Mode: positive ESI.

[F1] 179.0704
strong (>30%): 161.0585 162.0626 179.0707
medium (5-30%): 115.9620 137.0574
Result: Composition C10H11O3+; not identified further. May be an in-source fragment. Observed at 434 s.
Peak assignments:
179.0707 C10H11O3+ precursor
161.0585 C10H9O2+

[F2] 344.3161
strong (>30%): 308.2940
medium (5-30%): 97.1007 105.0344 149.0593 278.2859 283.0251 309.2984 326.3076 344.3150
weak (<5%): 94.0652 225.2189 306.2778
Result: Ion C20H42NO3+, likely [M+H]+ of C20H41NO3; structure open. Observed at 325 s.
Peak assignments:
344.3150 C20H42NO3+ precursor
326.3076 C20H40NO2+
308.2940 C20H38NO+
278.2859 C19H36N+
225.2189 C15H29O+
97.1007 C7H13+
94.0652 C6H8N+

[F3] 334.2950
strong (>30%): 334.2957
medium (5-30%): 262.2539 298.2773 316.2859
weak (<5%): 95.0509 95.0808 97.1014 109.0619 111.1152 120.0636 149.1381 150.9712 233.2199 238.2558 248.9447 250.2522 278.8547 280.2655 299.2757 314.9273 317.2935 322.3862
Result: Tentative composition C18H40NO4+. Observed at 290 s.
Peak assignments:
334.2957 C18H40NO4+ precursor
316.2859 C18H38NO3+
298.2773 C18H36NO2+
280.2655 C18H34NO+
262.2539 C18H32N+
250.2522 C17H32N+
238.2558 C16H32N+
111.1152 C8H15+
97.1014 C7H13+
95.0509 C6H7O+

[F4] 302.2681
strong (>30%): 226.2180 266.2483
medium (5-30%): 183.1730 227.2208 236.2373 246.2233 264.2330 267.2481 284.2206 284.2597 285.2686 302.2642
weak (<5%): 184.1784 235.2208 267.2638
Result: Ion C17H36NO3+, likely [M+H]+ of C17H35NO3; structure open. Observed at 274 s.
Structure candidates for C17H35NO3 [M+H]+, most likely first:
2-(hydroxymethyl)-6-undecylpiperidine-3,4-diol, CCCCCCCCCCCC1CC(O)C(O)C(CO)N1: 0.07
2-dodecyl-5-(hydroxymethyl)pyrrolidine-3,4-diol, CCCCCCCCCCCCC1NC(CO)C(O)C1O: 0.06
something else: 0.87
Peak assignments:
284.2597 C17H34NO2+
266.2483 C17H32NO+
236.2373 C16H30N+
226.2180 C14H28NO+
183.1730 C12H23O+

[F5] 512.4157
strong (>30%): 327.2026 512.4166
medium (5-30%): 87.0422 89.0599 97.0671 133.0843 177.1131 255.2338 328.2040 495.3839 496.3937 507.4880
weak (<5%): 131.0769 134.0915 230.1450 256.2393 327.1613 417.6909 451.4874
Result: Ion C26H58NO8+, likely [M+NH4]+ of C26H54O8; structure open. Class: Organooxygen compounds. Observed at 392 s.
Structure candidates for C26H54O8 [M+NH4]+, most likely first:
Dodecylheptaglycol, CCCCCCCCCCCCOCCOCCOCCOCCOCCOCCOCCO: 0.18
CCCCCCCCCCC(C)OCCOCCOCCOCCOCCOCCOCCO (in silico): 0.07
CCCCCCCC(CCCC)OCCOCCOCCOCCOCCOCCOCCO: 0.06
something else: 0.69
Peak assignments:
512.4166 C26H58NO8+ precursor
495.3839 C26H55O8+
327.2026 C14H31O8+
255.2338 C16H31O2+
177.1131 C8H17O4+
133.0843 C6H13O3+
89.0599 C4H9O2+

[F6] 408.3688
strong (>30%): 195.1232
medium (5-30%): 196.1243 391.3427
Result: Ion C22H50NO5+, likely [M+NH4]+ of C22H46O5; structure open. Class: Organooxygen compounds. Observed at 437 s.
Structure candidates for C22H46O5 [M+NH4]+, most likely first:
2-[2-[2-(2-tetradecoxyethoxy)ethoxy]ethoxy]ethanol, CCCCCCCCCCCCCCOCCOCCOCCOCCO: 0.50
something else: 0.50
Peak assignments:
391.3427 C22H47O5+
195.1232 C8H19O5+

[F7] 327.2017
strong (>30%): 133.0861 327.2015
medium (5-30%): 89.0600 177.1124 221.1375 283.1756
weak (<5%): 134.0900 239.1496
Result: Composition C14H31O8+; not identified further. Class: Organooxygen compounds. Observed at 139 s.
Peak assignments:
327.2015 C14H31O8+ precursor
283.1756 C12H27O7+
239.1496 C10H23O6+
221.1375 C10H21O5+
177.1124 C8H17O4+
133.0861 C6H13O3+
89.0600 C4H9O2+

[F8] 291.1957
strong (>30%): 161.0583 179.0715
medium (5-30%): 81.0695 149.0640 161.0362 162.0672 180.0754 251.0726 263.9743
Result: [M+H]+ of C18H26O3: Octinoxate, CCCCC(CC)COC(=O)C=Cc1ccc(OC)cc1. Class: Cinnamic acids and derivatives. Observed at 431 s.
Structure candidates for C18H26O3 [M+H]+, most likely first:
Octinoxate, CCCCC(CC)COC(=O)C=Cc1ccc(OC)cc1: 0.97
something else: 0.03
Peak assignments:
179.0715 C10H11O3+
161.0583 C10H9O2+
81.0695 C6H9+

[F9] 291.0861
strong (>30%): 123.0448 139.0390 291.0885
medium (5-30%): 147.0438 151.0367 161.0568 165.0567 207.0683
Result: epicatechin, C15H14O6, [M+H]+, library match (level 2). SMILES c1c(O)cc(O)c2c1OC(c1ccc(O)c(O)c1)C(O)C2 Alternative with the same formula: 3`,4,4`,5,7-Pentahydroxyflavan (Oc1cc(O)c2c(c1)OC(c1ccc(O)c(O)c1)CC2O). Compound class: Phenylpropanoids and polyketides > Flavonoids. Observed at 125 s.
Peak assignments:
291.0885 C15H15O6+ precursor
165.0567 C9H9O3+
147.0438 C9H7O2+
139.0390 C7H7O3+
123.0448 C7H7O2+

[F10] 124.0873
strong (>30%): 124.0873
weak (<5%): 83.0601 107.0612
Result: Composition C6H10N3+; not identified further. Observed at 504 s.
Peak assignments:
124.0873 C6H10N3+ precursor
107.0612 C6H7N2+
83.0601 C4H7N2+

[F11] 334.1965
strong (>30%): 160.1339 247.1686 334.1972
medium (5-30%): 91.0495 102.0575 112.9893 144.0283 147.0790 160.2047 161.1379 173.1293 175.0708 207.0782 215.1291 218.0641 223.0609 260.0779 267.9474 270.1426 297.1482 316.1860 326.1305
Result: Ion C14H28N3O6+, likely [M+H]+ of C14H27N3O6; structure open. Observed at 158 s.
Structure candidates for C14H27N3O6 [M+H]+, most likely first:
CCOC(=O)C(CC(C)C)NC(=O)C(CO)NC(=O)C(N)CO (in silico): 0.12
something else: 0.88
Peak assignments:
334.1972 C14H28N3O6+ precursor
316.1860 C14H26N3O5+
270.1426 C12H20N3O4+
218.0641 C8H12NO6+
215.1291 C11H19O4+
175.0708 C6H11N2O4+
173.1293 C8H17N2O2+
160.1339 C8H18NO2+
144.0283 C5H6NO4+
91.0495 C2H7N2O2+

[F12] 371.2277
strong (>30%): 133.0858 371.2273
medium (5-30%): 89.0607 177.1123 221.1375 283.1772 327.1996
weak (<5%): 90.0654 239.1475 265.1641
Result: Composition C16H35O9+; not identified further. Class: Organooxygen compounds. Observed at 149 s.
Peak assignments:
371.2273 C16H35O9+ precursor
327.1996 C14H31O8+
283.1772 C12H27O7+
265.1641 C12H25O6+
239.1475 C10H23O6+
221.1375 C10H21O5+
177.1123 C8H17O4+
133.0858 C6H13O3+
89.0607 C4H9O2+

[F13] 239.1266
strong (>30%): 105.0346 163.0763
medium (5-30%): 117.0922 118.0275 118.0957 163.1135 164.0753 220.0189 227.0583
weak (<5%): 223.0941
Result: Ion C13H19O4+, likely [M+H]+ of C13H18O4; structure open. Observed at 246 s.
Structure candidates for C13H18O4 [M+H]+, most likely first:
1-(2-hydroxypropoxy)propan-2-yl benzoate, CC(O)COCC(C)OC(=O)c1ccccc1: 0.30
3-(3-hydroxypropoxy)propyl benzoate, O=C(OCCCOCCCO)c1ccccc1: 0.12
2-(2-hydroxypropoxy)propyl benzoate, CC(O)COC(C)COC(=O)c1ccccc1: 0.06
1-(1-hydroxypropan-2-yloxy)propan-2-yl benzoate, CC(CO)OCC(C)OC(=O)c1ccccc1: 0.06
2-(1-hydroxypropan-2-yloxy)propyl benzoate, CC(CO)OC(C)COC(=O)c1ccccc1: 0.03
something else: 0.43
Peak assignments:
223.0941 C12H15O4+
163.1135 C11H15O+
163.0763 C10H11O2+
117.0922 C6H13O2+
105.0346 C7H5O+

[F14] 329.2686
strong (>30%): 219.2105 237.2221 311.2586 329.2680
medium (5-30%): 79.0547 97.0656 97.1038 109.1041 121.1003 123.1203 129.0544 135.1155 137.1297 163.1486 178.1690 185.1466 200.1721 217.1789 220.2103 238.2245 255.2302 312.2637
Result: Composition C19H37O4+; not identified further. Observed at 402 s.
Peak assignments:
329.2680 C19H37O4+ precursor
311.2586 C19H35O3+
255.2302 C16H31O2+
237.2221 C16H29O+
219.2105 C16H27+
217.1789 C12H25O3+
163.1486 C12H19+
135.1155 C10H15+
129.0544 C6H9O3+
121.1003 C9H13+
97.0656 C6H9O+
79.0547 C6H7+

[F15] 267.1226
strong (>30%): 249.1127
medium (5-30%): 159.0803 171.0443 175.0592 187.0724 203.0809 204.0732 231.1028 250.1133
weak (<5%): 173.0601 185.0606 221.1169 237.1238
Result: Ion C14H19O5+, likely [M+H]+ of C14H18O5; structure open. Observed at 164 s.
Peak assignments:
249.1127 C14H17O4+
231.1028 C14H15O3+
221.1169 C13H17O3+
185.0606 C12H9O2+
175.0592 C7H11O5+
173.0601 C11H9O2+
171.0443 C11H7O2+
159.0803 C11H11O+

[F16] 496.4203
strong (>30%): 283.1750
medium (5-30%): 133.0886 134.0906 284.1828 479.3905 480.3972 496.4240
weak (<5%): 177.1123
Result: Ion C26H58NO7+, likely [M+NH4]+ of C26H54O7; structure open. Observed at 435 s.
Structure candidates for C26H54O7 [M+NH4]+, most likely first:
3,6,9,12,15,18-Hexaoxadotriacontan-1-ol, CCCCCCCCCCCCCCOCCOCCOCCOCCOCCOCCO: 0.28
CCCCCCCCCCCCC(C)OCCOCCOCCOCCOCCOCCO (in silico): 0.05
something else: 0.67
Peak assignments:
496.4240 C26H58NO7+ precursor
479.3905 C26H55O7+
283.1750 C12H27O7+

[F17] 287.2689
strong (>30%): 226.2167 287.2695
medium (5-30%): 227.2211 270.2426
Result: Ion C16H35N2O2+, likely [M+H]+ of C16H34N2O2; structure open. Observed at 270 s.
Structure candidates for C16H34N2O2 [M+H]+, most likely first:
N-[2-(2-hydroxyethylamino)ethyl]dodecanamide, CCCCCCCCCCCC(=O)NCCNCCO: 0.47
N-(2-aminoethyl)-N-(2-hydroxyethyl)dodecanamide, CCCCCCCCCCCC(=O)N(CCN)CCO: 0.05
something else: 0.48
Peak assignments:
287.2695 C16H35N2O2+ precursor
270.2426 C16H32NO2+
226.2167 C14H28NO+

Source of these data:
Organism: Homo sapiens
Instrument: maXis
Study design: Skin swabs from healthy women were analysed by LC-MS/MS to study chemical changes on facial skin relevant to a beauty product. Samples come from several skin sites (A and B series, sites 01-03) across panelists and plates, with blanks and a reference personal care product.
Sample metadata: method: C18 reverse phase, ESI positive, maXis; material: facial skin swab; extract: ethanol-water 1:1; clinical group: healthy
Title: Shiseido skin samples
Tags: skin, beauty products
